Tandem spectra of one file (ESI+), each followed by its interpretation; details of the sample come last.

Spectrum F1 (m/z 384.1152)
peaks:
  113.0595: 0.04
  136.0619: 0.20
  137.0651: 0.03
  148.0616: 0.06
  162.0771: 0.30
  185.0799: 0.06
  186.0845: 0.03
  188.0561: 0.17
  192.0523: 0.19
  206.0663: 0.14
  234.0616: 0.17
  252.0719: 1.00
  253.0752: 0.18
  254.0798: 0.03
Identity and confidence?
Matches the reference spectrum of S-N6-succinyladenosine. Formula C14H17N5O8, ion [M+H]+, structure O=C(O)CC(Nc1ncnc2c1ncn2C1OC(CO)C(O)C1O)C(=O)O. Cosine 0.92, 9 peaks. Eluted at 3.3 min.
Assigned peaks: m/z 136.0619 C5H6N5+ protonated adenine; m/z 148.0616 C6H6N5+; m/z 162.0771 C7H8N5+; m/z 192.0523 C7H6N5O2+ loss of C7H12O6

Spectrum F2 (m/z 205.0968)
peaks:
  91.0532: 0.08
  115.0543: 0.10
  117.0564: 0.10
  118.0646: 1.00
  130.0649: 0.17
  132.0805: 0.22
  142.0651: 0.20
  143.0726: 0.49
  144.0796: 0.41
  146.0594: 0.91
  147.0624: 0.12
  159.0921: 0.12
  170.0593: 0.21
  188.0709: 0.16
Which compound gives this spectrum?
Level 2: Tryptophan | C11H12N2O2 | [M+H]+ | NC(Cc1c[nH]c2ccccc12)C(=O)O. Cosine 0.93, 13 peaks. Eluted at 3.4 min.
Assigned peaks: m/z 91.0532 C7H7+ loss of C4H6N2O2; m/z 115.0543 C9H7+ loss of C2H6N2O2; m/z 117.0564 C8H7N+•; m/z 118.0646 C8H8N+ loss of C3H5NO2; m/z 130.0649 C9H8N+ indolylmethyl (quinolinium); m/z 132.0805 C9H10N+ loss of C2H3NO2; m/z 142.0651 C10H8N+ loss of CH5NO2; m/z 143.0726 C10H9N+•; m/z 146.0594 C9H8NO+ loss of C2H5NO; m/z 159.0921 C10H11N2+ tryptophan immonium; m/z 170.0593 C11H8NO+ loss of H2O + NH3; m/z 188.0709 C11H10NO2+ loss of NH3

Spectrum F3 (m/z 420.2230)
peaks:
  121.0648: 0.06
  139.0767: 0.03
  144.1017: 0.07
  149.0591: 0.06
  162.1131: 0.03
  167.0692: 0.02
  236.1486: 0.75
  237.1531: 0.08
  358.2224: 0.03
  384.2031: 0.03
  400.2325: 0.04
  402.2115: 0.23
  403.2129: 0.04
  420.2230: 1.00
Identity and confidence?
Formula C19H33NO9 ([M+H]+), rings plus double bonds: 4. No structure assigned. Eluted at 3.6 min.
Assigned peaks: m/z 121.0648 C8H9O+; m/z 144.1017 C7H14NO2+; m/z 149.0591 C9H9O2+; m/z 402.2115 C19H32NO8+ loss of H2O; m/z 420.2230 C19H34NO9+ (precursor)

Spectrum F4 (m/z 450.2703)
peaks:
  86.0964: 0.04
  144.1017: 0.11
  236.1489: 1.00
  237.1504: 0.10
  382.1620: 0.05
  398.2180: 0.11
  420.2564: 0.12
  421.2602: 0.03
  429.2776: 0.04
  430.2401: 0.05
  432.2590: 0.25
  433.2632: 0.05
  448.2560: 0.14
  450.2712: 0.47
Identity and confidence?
Level 4: C21H39NO9 | [M+H]+. Eluted at 4.0 min.
Assigned peaks: m/z 86.0964 C5H12N+; m/z 144.1017 C7H14NO2+; m/z 398.2180 C20H32NO7+ loss of CH8O2; m/z 432.2590 C21H38NO8+ loss of H2O; m/z 450.2712 C21H40NO9+ (precursor)

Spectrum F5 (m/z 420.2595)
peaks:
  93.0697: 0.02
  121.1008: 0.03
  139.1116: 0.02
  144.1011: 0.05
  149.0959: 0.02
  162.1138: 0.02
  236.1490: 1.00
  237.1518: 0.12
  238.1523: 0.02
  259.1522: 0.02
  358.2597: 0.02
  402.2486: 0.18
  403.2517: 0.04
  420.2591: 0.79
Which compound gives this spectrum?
Tentative composition C20H38NO8+. Confidence 0.58. Eluted at 4.1 min.
Assigned peaks: m/z 144.1011 C7H14NO2+; m/z 402.2486 C20H36NO7+ loss of H2O; m/z 420.2591 C20H38NO8+ (precursor)

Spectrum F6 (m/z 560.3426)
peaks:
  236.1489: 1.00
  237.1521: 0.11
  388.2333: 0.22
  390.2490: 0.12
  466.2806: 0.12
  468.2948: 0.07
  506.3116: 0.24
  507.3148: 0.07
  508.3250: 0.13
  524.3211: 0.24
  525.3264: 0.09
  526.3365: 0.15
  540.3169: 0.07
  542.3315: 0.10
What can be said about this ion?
Formula only (level 4): C28H49NO10, [M+H]+. Eluted at 4.2 min.
Assigned peaks: m/z 388.2333 C19H34NO7+ loss of C9H16O3; m/z 390.2490 C19H36NO7+ loss of C9H14O3; m/z 466.2806 C25H40NO7+ loss of C3H10O3; m/z 468.2948 C25H42NO7+ loss of C3H8O3; m/z 506.3116 C28H44NO7+ loss of 3 H2O; m/z 524.3211 C28H46NO8+ loss of 2 H2O; m/z 542.3315 C28H48NO9+ loss of H2O

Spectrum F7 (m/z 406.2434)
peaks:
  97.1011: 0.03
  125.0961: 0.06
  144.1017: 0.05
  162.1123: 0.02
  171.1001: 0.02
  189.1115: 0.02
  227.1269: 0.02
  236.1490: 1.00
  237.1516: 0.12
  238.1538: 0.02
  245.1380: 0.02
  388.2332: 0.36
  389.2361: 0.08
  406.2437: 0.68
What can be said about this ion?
Ion C19H36NO8+, likely [M+H]+ of C19H35NO8; structure open. Confidence 0.96. Eluted at 4.2 min.
Assigned peaks: m/z 125.0961 C8H13O+; m/z 144.1017 C7H14NO2+; m/z 388.2332 C19H34NO7+ loss of H2O; m/z 406.2437 C19H36NO8+ (precursor)

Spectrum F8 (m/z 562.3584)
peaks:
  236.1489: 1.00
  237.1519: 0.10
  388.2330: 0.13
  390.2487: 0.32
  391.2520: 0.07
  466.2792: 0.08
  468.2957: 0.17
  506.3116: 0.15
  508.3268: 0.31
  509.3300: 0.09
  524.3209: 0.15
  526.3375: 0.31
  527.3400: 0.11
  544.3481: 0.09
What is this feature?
Tentative composition C28H52NO10+. Confidence 0.76. Eluted at 4.2 min.
Assigned peaks: m/z 388.2330 C19H34NO7+ loss of C9H18O3; m/z 390.2487 C19H36NO7+ loss of C9H16O3; m/z 466.2792 C25H40NO7+ loss of C3H12O3; m/z 468.2957 C25H42NO7+ loss of C3H10O3; m/z 508.3268 C28H46NO7+ loss of 3 H2O; m/z 526.3375 C28H48NO8+ loss of 2 H2O; m/z 544.3481 C28H50NO9+ loss of H2O

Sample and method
Listed for the study as a whole: Ulva, Gracilaria, Asparagopsis, Halymenia
Acquired on: maXis
Preparation in this study: 50% methanol/water extracts of dried seaweed; LC-MS/MS on a Bruker maXis qTOF.
This injection: extract: 50% methanol/water; material: seaweed thallus
Study: Macroalgae samples from Kona, HI
